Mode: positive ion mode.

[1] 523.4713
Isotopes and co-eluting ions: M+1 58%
>60% at m/z 57.0699 [C4H9+]	71.0854 [C5H11+]	95.0852 [C7H11+]	523.4687 [C33H63O4+ (precursor)].
25-60% at m/z 69.0697 [C5H9+]	81.0698 [C6H9+]	83.0852 [C6H11+]	85.1010 [C6H13+]	109.1009 [C8H13+].
5-25% at m/z 55.0543 [C4H7+]	67.0542 [C5H7+]	97.1009 [C7H13+]	111.1166 [C8H15+]	123.1163 [C9H15+]	137.1325 [C10H17+]	211.2046 [C14H27O+]	239.2360 [C16H31O+].
<5% at m/z 92.0071.
Interpretation: The ion is C33H63O4+. Class: Glycerolipids. It comes off at 25.6 min. CE 30.

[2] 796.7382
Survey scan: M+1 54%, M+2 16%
>60% at m/z 523.4686.
25-60% at m/z 57.0699 [C4H9+]	71.0854 [C5H11+]	95.0852 [C7H11+]	551.5001 [C35H67O4+].
5-25% at m/z 67.0541 [C5H7+]	69.0698 [C5H9+]	81.0698 [C6H9+]	83.0852 [C6H11+]	85.1009 [C6H13+]	97.1009 [C7H13+]	109.1008 [C8H13+]	111.1165 [C8H15+]	123.1165 [C9H15+]	137.1320 [C10H17+]	211.2051 [C14H27O+]	239.2362 [C16H31O+].
Interpretation: triacylglycerol; TG 46:0; C49H94O6; [M+NH4]+. It comes off at 25.6 min. CE 30.

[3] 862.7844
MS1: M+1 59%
>60% at m/z 81.0698 [C6H9+]	95.0852 [C7H11+]	563.5020 [C36H67O4+]	591.5348 [C38H71O4+].
25-60% at m/z 67.0542 [C5H7+]	69.0698 [C5H9+]	83.0852 [C6H11+]	97.1009 [C7H13+]	109.1009 [C8H13+]	121.1010 [C9H13+]	135.1165 [C10H15+]	575.5026 [C37H67O4+].
5-25% at m/z 71.0855 [C5H11+]	85.1009 [C6H13+]	111.1164 [C8H15+]	123.1165 [C9H15+]	577.5198	589.5217.
Interpretation: [M+NH4]+ of TG 51:2, C54H100O6 (rule-based lipid annotation). It comes off at 25.7 min. CE 30.

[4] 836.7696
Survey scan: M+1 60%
>60% at m/z 549.4860 [C35H65O4+]	563.5025 [C36H67O4+]	565.5184 [C36H69O4+].
25-60% at m/z 67.0542 [C5H7+]	69.0698 [C5H9+]	71.0855 [C5H11+]	81.0697 [C6H9+]	83.0851 [C6H11+]	95.0852 [C7H11+]	97.1009 [C7H13+]	109.1009 [C8H13+].
5-25% at m/z 85.1009 [C6H13+]	111.1163 [C8H15+]	121.1005 [C9H13+]	123.1165 [C9H15+]	135.1163 [C10H15+]	137.1326 [C10H17+]	537.4870 [C34H65O4+].
Interpretation: [M+NH4]+ of TG 49:1, C52H98O6 (rule-based lipid annotation). It comes off at 25.8 min. CE 30.

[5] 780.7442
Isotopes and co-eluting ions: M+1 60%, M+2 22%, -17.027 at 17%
>60% at m/z 57.0700 [C4H9+]	71.0854 [C5H11+]	85.1008 [C6H13+].
25-60% at m/z 57.0335 [C3H5O+]	509.4923 [C33H65O3+]	535.5080 [C35H67O3+].
5-25% at m/z 55.0542 [C4H7+]	69.0696 [C5H9+]	81.0697 [C6H9+]	83.0852 [C6H11+]	95.0852 [C7H11+]	97.1007 [C7H13+]	99.1168 [C7H15+]	109.1009 [C8H13+]	111.1165 [C8H15+]	507.4760 [C33H63O3+]	521.4532	523.4693 [C33H63O4+].
Interpretation: Ion C49H98NO5+, likely [M+NH4]+ of C49H94O5; structure open. Class: Glycerolipids. It comes off at 25.9 min. CE 30.

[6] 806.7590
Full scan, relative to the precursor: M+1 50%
>60% at m/z 57.0699 [C4H9+]	71.0854 [C5H11+]	85.1009 [C6H13+]	535.5079 [C35H67O3+].
25-60% at m/z 57.0335 [C3H5O+]	97.1009 [C7H13+]	547.4691.
5-25% at m/z 67.0541 [C5H7+]	69.0698 [C5H9+]	81.0697 [C6H9+]	83.0852 [C6H11+]	92.0090	95.0851 [C7H11+]	111.1165 [C8H15+]	121.1010 [C9H13+]	135.1162 [C10H15+]	237.2216 [C16H29O+]	533.4901 [C35H65O3+].
Interpretation: Ion C51H100NO5+, likely [M+NH4]+ of C51H96O5; structure open. Class: Glycerolipids. It comes off at 26.0 min. CE 30.

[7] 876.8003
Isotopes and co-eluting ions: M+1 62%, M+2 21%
>60% at m/z 577.5160 [C37H69O4+].
25-60% at m/z 95.0852 [C7H11+]	603.5300.
5-25% at m/z 67.0541 [C5H7+]	69.0698 [C5H9+]	71.0854 [C5H11+]	81.0697 [C6H9+]	83.0852 [C6H11+]	85.1009 [C6H13+]	97.1009 [C7H13+]	109.1008 [C8H13+]	111.1164 [C8H15+]	121.1009 [C9H13+]	123.1169 [C9H15+]	135.1165 [C10H15+]	265.2517 [C18H33O+].
<5% at m/z 93.0696 [C7H9+]	247.2405 [C18H31+].
Interpretation: triacylglycerol; TG 52:2; C55H102O6; [M+NH4]+. It comes off at 26.2 min. CE 30.

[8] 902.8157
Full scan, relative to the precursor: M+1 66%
>60% at m/z 603.5314 [C39H71O4+].
25-60% at m/z 88.1117.
5-25% at m/z 67.0540 [C5H7+]	69.0697 [C5H9+]	81.0697 [C6H9+]	83.0852 [C6H11+]	93.0698 [C7H9+]	95.0852 [C7H11+]	97.1008 [C7H13+]	109.1008 [C8H13+]	111.1160 [C8H15+]	121.1008 [C9H13+]	135.1165 [C10H15+]	149.1321 [C11H17+]	265.2518 [C18H33O+].
<5% at m/z 107.0851 [C8H11+]	247.2414 [C18H31+]	339.2879 [C21H39O3+].
Interpretation: The ion is C57H108NO6+. Class: Glycerolipids. It comes off at 26.2 min. CE 30.

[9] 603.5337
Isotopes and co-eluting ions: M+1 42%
>60% at m/z 67.0541 [C5H7+]	69.0698 [C5H9+]	81.0698 [C6H9+]	83.0852 [C6H11+]	95.0852 [C7H11+]	97.1010 [C7H13+]	603.5317 [C39H71O4+ (precursor)].
25-60% at m/z 55.0542 [C4H7+]	57.0700 [C4H9+]	93.0699 [C7H9+]	109.1008 [C8H13+]	121.1009 [C9H13+]	135.1166 [C10H15+]	149.1323 [C11H17+].
5-25% at m/z 107.0851 [C8H11+]	111.1168 [C8H15+]	123.1164 [C9H15+]	265.2534.
Interpretation: The ion is C39H71O4+. Class: Glycerolipids. It comes off at 26.2 min. CE 30.

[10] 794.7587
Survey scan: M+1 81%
>60% at m/z 57.0698 [C4H9+]	71.0854 [C5H11+]	85.1010 [C6H13+].
25-60% at m/z 57.0335 [C3H5O+]	69.0697 [C5H9+]	549.4850.
5-25% at m/z 83.0851 [C6H11+]	92.0077	95.0852 [C7H11+]	97.1006 [C7H13+]	109.1010 [C8H13+]	119.8590	246.8176	293.7018	406.3065	521.4690	701.4269.
Interpretation: Ion C50H100NO5+, likely [M+NH4]+ of C50H96O5; structure open. Class: Glycerolipids. It comes off at 26.3 min. CE 30.

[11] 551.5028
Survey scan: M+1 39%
>60% at m/z 57.0699 [C4H9+]	71.0854 [C5H11+]	95.0852 [C7H11+]	551.5007 [C35H67O4+ (precursor)].
25-60% at m/z 81.0697 [C6H9+]	83.0851 [C6H11+]	85.1009 [C6H13+]	109.1010 [C8H13+].
5-25% at m/z 55.0544 [C4H7+]	67.0542 [C5H7+]	69.0698 [C5H9+]	92.0071	97.1009 [C7H13+]	111.1165 [C8H15+]	123.1165 [C9H15+]	137.1321 [C10H17+]	221.2258 [C16H29+]	239.2363 [C16H31O+].
Interpretation: The ion is C35H67O4+. Class: Glycerolipids. It comes off at 26.4 min. CE 30.

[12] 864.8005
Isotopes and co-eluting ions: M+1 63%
>60% at m/z 95.0852 [C7H11+]	565.5180 [C36H69O4+]	577.5168 [C37H69O4+]	591.5344 [C38H71O4+].
25-60% at m/z 69.0698 [C5H9+]	71.0854 [C5H11+]	81.0697 [C6H9+]	83.0851 [C6H11+]	85.1010 [C6H13+]	97.1009 [C7H13+]	109.1008 [C8H13+].
5-25% at m/z 67.0541 [C5H7+]	111.1165 [C8H15+]	121.1011 [C9H13+]	123.1163 [C9H15+]	135.1158 [C10H15+]	239.2366 [C16H31O+]	265.2502.
Interpretation: triacylglycerol; TG 51:1; C54H102O6; [M+NH4]+. Sum composition; the individual chains are not resolved. It comes off at 26.5 min. CE 30.

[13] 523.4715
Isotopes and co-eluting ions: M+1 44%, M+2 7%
>60% at m/z 57.0700 [C4H9+]	71.0853 [C5H11+]	95.0854 [C7H11+]	523.4698 [C33H63O4+ (precursor)].
25-60% at m/z 81.0698 [C6H9+]	85.1010 [C6H13+]	92.0104	109.1014 [C8H13+].
5-25% at m/z 57.0335 [C3H5O+]	67.0541 [C5H7+]	69.0700 [C5H9+]	83.0853 [C6H11+]	97.1010 [C7H13+]	111.1174 [C8H15+]	123.1171 [C9H15+]	211.2064	379.3450	443.3679.
Interpretation: The ion is C33H63O4+. Class: Glycerolipids. It comes off at 26.5 min. CE 30.

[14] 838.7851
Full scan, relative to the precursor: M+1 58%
>60% at m/z 565.5184 [C36H69O4+].
25-60% at m/z 71.0854 [C5H11+]	95.0852 [C7H11+]	551.5004 [C35H67O4+].
5-25% at m/z 67.0541 [C5H7+]	69.0697 [C5H9+]	81.0697 [C6H9+]	83.0852 [C6H11+]	85.1009 [C6H13+]	97.1009 [C7H13+]	109.1008 [C8H13+]	123.1163 [C9H15+]	137.1319 [C10H17+]	239.2366 [C16H31O+].
<5% at m/z 111.1164 [C8H15+].
Interpretation: Lipid: TG 49:0 (C52H100O6, [M+NH4]+). Sum composition; the individual chains are not resolved. It comes off at 26.5 min. CE 30.

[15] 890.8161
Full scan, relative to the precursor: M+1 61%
>60% at m/z 591.5348 [C38H71O4+].
25-60% at m/z 69.0697 [C5H9+]	81.0698 [C6H9+]	83.0852 [C6H11+]	95.0852 [C7H11+]	97.1009 [C7H13+]	109.1009 [C8H13+]	577.5175 [C37H69O4+]	603.5318 [C39H71O4+]	617.5499 [C40H73O4+].
5-25% at m/z 67.0541 [C5H7+]	71.0854 [C5H11+]	85.1009 [C6H13+]	121.1009 [C9H13+]	135.1164 [C10H15+]	265.2519 [C18H33O+]	589.5172 [C38H69O4+]	605.5516.
Interpretation: Lipid: TG 53:2 (C56H104O6, [M+NH4]+). Only the total of carbons and double bonds is known. It comes off at 26.6 min. CE 30.

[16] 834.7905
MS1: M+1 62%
>60% at m/z 71.0854 [C5H11+]	85.1010 [C6H13+].
25-60% at m/z 69.0698 [C5H9+]	83.0851 [C6H11+]	97.1009 [C7H13+]	535.5086 [C35H67O3+]	563.5361.
5-25% at m/z 67.0541 [C5H7+]	81.0698 [C6H9+]	92.0094	95.0851 [C7H11+]	99.1167 [C7H15+]	109.1006 [C8H13+]	111.1164 [C8H15+]	121.1006 [C9H13+]	549.4850 [C35H65O4+]	561.5248	575.5013.
Interpretation: Ion C53H104NO5+, likely [M+NH4]+ of C53H100O5; structure open. Class: Glycerolipids. It comes off at 26.7 min. CE 30.

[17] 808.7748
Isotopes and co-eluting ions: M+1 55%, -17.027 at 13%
>60% at m/z 57.0699 [C4H9+]	71.0854 [C5H11+]	85.1009 [C6H13+].
25-60% at m/z 57.0335 [C3H5O+]	535.5078 [C35H67O3+]	537.5238 [C35H69O3+].
5-25% at m/z 69.0698 [C5H9+]	81.0698 [C6H9+]	83.0851 [C6H11+]	95.0851 [C7H11+]	97.1011 [C7H13+]	99.1166 [C7H15+]	109.1009 [C8H13+]	111.1165 [C8H15+]	549.4858.
<5% at m/z 67.0541 [C5H7+]	123.1160 [C9H15+]	509.4878.
Interpretation: Ion C51H102NO5+, likely [M+NH4]+ of C51H98O5; structure open. Class: Glycerolipids. It comes off at 26.8 min. CE 30.

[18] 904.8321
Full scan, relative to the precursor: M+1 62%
>60% at m/z 605.5469 [C39H73O4+].
25-60% at m/z 81.0697 [C6H9+]	83.0851 [C6H11+]	95.0852 [C7H11+]	603.5312 [C39H71O4+].
5-25% at m/z 67.0541 [C5H7+]	69.0698 [C5H9+]	71.0854 [C5H11+]	85.1010 [C6H13+]	97.1010 [C7H13+]	109.1009 [C8H13+]	111.1165 [C8H15+]	121.1009 [C9H13+]	123.1165 [C9H15+]	135.1164 [C10H15+]	265.2522 [C18H33O+]	577.5161 [C37H69O4+]	631.5668.
Interpretation: Lipid: TG 54:2 (C57H106O6, [M+NH4]+). Only the total of carbons and double bonds is known. It comes off at 27.0 min. CE 30.

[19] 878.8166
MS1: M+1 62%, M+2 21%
>60% at m/z 95.0852 [C7H11+]	577.5170 [C37H69O4+]	579.5349 [C37H71O4+]	605.5468 [C39H73O4+].
25-60% at m/z 67.0542 [C5H7+]	69.0697 [C5H9+]	71.0854 [C5H11+]	81.0698 [C6H9+]	83.0851 [C6H11+]	85.1009 [C6H13+]	97.1010 [C7H13+]	109.1009 [C8H13+].
5-25% at m/z 111.1165 [C8H15+]	121.1007 [C9H13+]	123.1166 [C9H15+]	135.1161 [C10H15+]	239.2363 [C16H31O+]	265.2528 [C18H33O+].
Interpretation: Level 3: TG 52:1 | C55H104O6 | [M+NH4]+. Sum composition; the individual chains are not resolved. It comes off at 27.1 min. CE 30.

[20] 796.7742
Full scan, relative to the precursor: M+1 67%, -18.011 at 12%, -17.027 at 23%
>60% at m/z 57.0698 [C4H9+]	71.0854 [C5H11+]	85.1009 [C6H13+].
25-60% at m/z 57.0336 [C3H5O+]	523.5009.
5-25% at m/z 55.9159	72.9433	92.0089	95.0852 [C7H11+]	406.2480	537.5188	551.5059.
Interpretation: Ion C50H102NO5+, likely [M+NH4]+ of C50H98O5; structure open. Class: Glycerolipids. It comes off at 27.2 min. CE 30.

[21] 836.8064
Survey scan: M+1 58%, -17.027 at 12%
>60% at m/z 71.0855 [C5H11+]	85.1010 [C6H13+].
25-60% at m/z 537.5237 [C35H69O3+]	563.5367 [C37H71O3+].
5-25% at m/z 67.0541 [C5H7+]	69.0698 [C5H9+]	81.0698 [C6H9+]	83.0852 [C6H11+]	95.0853 [C7H11+]	97.1009 [C7H13+]	99.1170 [C7H15+]	109.1009 [C8H13+]	111.1165 [C8H15+]	135.1166 [C10H15+]	551.5013 [C35H67O4+]	577.5182.
<5% at m/z 123.1165 [C9H15+].
Interpretation: Ion C53H106NO5+, likely [M+NH4]+ of C53H102O5; structure open. Class: Glycerolipids. It comes off at 27.5 min. CE 30.

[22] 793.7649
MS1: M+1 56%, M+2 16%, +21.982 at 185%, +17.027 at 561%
>60% at m/z 57.0700 [C4H9+]	71.0854 [C5H11+]	85.1009 [C6H13+].
25-60% at m/z 57.0336 [C3H5O+]	537.5237 [C35H69O3+].
5-25% at m/z 81.0698 [C6H9+]	83.0852 [C6H11+]	95.0853 [C7H11+]	109.1008 [C8H13+]	551.4998.
<5% at m/z 92.0087	97.1013 [C7H13+]	354.3543.
Interpretation: Ion C51H101O5+, likely [M+H]+ of C51H100O5; structure open. Class: Glycerolipids. It comes off at 27.6 min. CE 30.

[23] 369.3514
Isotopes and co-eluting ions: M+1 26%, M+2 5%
>60% at m/z 147.1166 [C11H15+]	161.1326 [C12H17+]	369.3503 [C27H45+ (precursor)].
25-60% at m/z 81.0696 [C6H9+]	95.0852 [C7H11+]	109.1011 [C8H13+]	135.1165 [C10H15+]	149.1325 [C11H17+]	175.1478 [C13H19+].
5-25% at m/z 71.0854 [C5H11+]	83.0855 [C6H11+]	92.0066	97.1010 [C7H13+]	111.1166 [C8H15+]	121.1011 [C9H13+]	123.1167 [C9H15+]	159.1175	163.1482 [C12H19+].
Interpretation: The ion is C27H45+. Class: Steroids and steroid derivatives. It comes off at 27.6 min. CE 30.

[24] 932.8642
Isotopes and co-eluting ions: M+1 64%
>60% at m/z 69.0698 [C5H9+]	81.0697 [C6H9+]	83.0852 [C6H11+]	95.0852 [C7H11+]	109.1009 [C8H13+]	549.4857 [C35H65O4+]	633.5800 [C41H77O4+]	659.5931.
25-60% at m/z 67.0542 [C5H7+]	71.0854 [C5H11+]	85.1009 [C6H13+]	97.1009 [C7H13+]	123.1164 [C9H15+]	135.1165 [C10H15+]	577.5159 [C37H69O4+]	605.5485 [C39H73O4+]	631.5679	661.6083.
Interpretation: Level 3: TG 56:2 | C59H110O6 | [M+NH4]+. Sum composition; the individual chains are not resolved. It comes off at 27.7 min. CE 30.

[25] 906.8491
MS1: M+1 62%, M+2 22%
>60% at m/z 605.5469 [C39H73O4+].
25-60% at m/z 71.0855 [C5H11+]	81.0698 [C6H9+]	83.0852 [C6H11+]	85.1010 [C6H13+]	95.0853 [C7H11+]	97.1009 [C7H13+]	109.1010 [C8H13+]	607.5652 [C39H75O4+]	633.5774.
5-25% at m/z 67.0542 [C5H7+]	69.0697 [C5H9+]	111.1166 [C8H15+]	121.1009 [C9H13+]	123.1165 [C9H15+]	135.1163 [C10H15+]	265.2524 [C18H33O+]	577.5165 [C37H69O4+].
Interpretation: Lipid: TG 54:1 (C57H108O6, [M+NH4]+). It comes off at 27.8 min. CE 30.

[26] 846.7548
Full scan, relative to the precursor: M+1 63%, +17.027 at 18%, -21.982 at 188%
>60% at m/z 81.0698 [C6H9+]	95.0852 [C7H11+]	575.5019 [C37H67O4+].
25-60% at m/z 67.0541 [C5H7+]	69.0699 [C5H9+]	83.0854 [C6H11+]	92.0112	97.1010 [C7H13+]	109.1008 [C8H13+]	121.1010 [C9H13+]	123.1164 [C9H15+]	135.1168 [C10H15+]	149.1320 [C11H17+].
5-25% at m/z 93.0694 [C7H9+]	107.0854 [C8H11+]	219.2115	401.4806	547.4725 [C35H63O4+].
Interpretation: Ion C53H100NO6+, likely [M+NH4]+ of C53H96O6; structure open. Class: Glycerolipids. It comes off at 27.8 min. CE 30.

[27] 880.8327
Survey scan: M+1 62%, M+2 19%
>60% at m/z 579.5355	607.5654 [C39H75O4+].
25-60% at m/z 71.0854 [C5H11+]	81.0698 [C6H9+]	85.1010 [C6H13+]	95.0852 [C7H11+].
5-25% at m/z 67.0541 [C5H7+]	69.0698 [C5H9+]	83.0852 [C6H11+]	97.1009 [C7H13+]	109.1009 [C8H13+]	111.1165 [C8H15+]	123.1165 [C9H15+]	137.1322 [C10H17+]	239.2369 [C16H31O+]	267.2672 [C18H35O+]	551.5006 [C35H67O4+].
Interpretation: triacylglycerol; TG 52:0; C55H106O6; [M+NH4]+. Sum composition; the individual chains are not resolved. It comes off at 28.0 min. CE 30.

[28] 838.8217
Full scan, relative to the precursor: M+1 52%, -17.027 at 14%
>60% at m/z 71.0855 [C5H11+]	85.1010 [C6H13+].
25-60% at m/z 565.5541 [C37H73O3+].
5-25% at m/z 69.0697 [C5H9+]	83.0854 [C6H11+]	92.0104	95.0856 [C7H11+]	97.1005 [C7H13+]	99.1168 [C7H15+]	100.0295	109.1009 [C8H13+]	202.1660	345.1807	537.5223 [C35H69O3+]	551.4996	558.5378	579.5333.
<5% at m/z 84.8855.
Interpretation: Ion formula probably C53H108NO5+. It comes off at 28.5 min. CE 30.

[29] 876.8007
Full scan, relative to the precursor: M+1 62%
>60% at m/z 577.5189 [C37H69O4+]	603.5349 [C39H71O4+].
25-60% at m/z 92.0094.
5-25% at m/z 81.0695 [C6H9+]	83.0856 [C6H11+]	95.0856 [C7H11+]	109.1010 [C8H13+]	265.2522 [C18H33O+]	366.7411	372.4482	575.4998.
Interpretation: [M+NH4]+ of TG 52:2, C55H102O6 (rule-based lipid annotation). It comes off at 28.6 min. CE 30.

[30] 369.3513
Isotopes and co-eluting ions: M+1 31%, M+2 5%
>60% at m/z 147.1167 [C11H15+]	161.1315 [C12H17+]	369.3495 [C27H45+ (precursor)].
25-60% at m/z 81.0698 [C6H9+]	95.0853 [C7H11+]	109.1009 [C8H13+]	135.1165 [C10H15+]	149.1323 [C11H17+]	175.1476 [C13H19+].
5-25% at m/z 83.0852 [C6H11+]	107.0850 [C8H11+]	121.1008 [C9H13+]	123.1165 [C9H15+]	133.1007 [C10H13+]	163.1481 [C12H19+]	189.1625 [C14H21+]	215.1789 [C16H23+]	259.2430.
Interpretation: The ion is C27H45+. Class: Steroids and steroid derivatives. It comes off at 28.6 min. CE 30.

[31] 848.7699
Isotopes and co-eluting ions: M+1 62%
>60% at m/z 69.0698 [C5H9+]	81.0697 [C6H9+]	83.0852 [C6H11+]	92.0111	95.0853 [C7H11+]	109.1010 [C8H13+].
25-60% at m/z 67.0544 [C5H7+]	71.0854 [C5H11+]	97.1011 [C7H13+]	111.1165 [C8H15+]	121.1010 [C9H13+]	135.1172 [C10H15+]	167.1341	549.4831	575.4991	577.5163 [C37H69O4+]	578.4046	719.2913.
Interpretation: The ion is C53H102NO6+. Class: Glycerolipids. It comes off at 29.0 min. CE 30.

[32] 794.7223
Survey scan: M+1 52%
>60% at m/z 92.0080	521.4524	523.4682	549.4855 [C35H65O4+].
25-60% at m/z 95.0849 [C7H11+]	482.2727.
5-25% at m/z 78.8842	166.8822	489.0488	667.2791.
Interpretation: triacylglycerol; TG 46:1; C49H92O6; [M+NH4]+. Sum composition; the individual chains are not resolved. It comes off at 30.2 min. CE 30.

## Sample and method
Source: Mus musculus
MS platform: Thermo Q Exactive Orbitrap
Preparation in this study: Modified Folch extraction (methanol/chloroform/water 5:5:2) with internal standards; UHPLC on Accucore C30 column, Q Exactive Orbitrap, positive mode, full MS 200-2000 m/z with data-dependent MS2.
Dose: 100 uM
Cobalamin: 500 nM
Genotype: Bckdha knockout
Material: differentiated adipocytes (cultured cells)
Time: 96 h
Strain: 3T3-L1
Treatment: iso-FA 16:0[D7] tracer
Project: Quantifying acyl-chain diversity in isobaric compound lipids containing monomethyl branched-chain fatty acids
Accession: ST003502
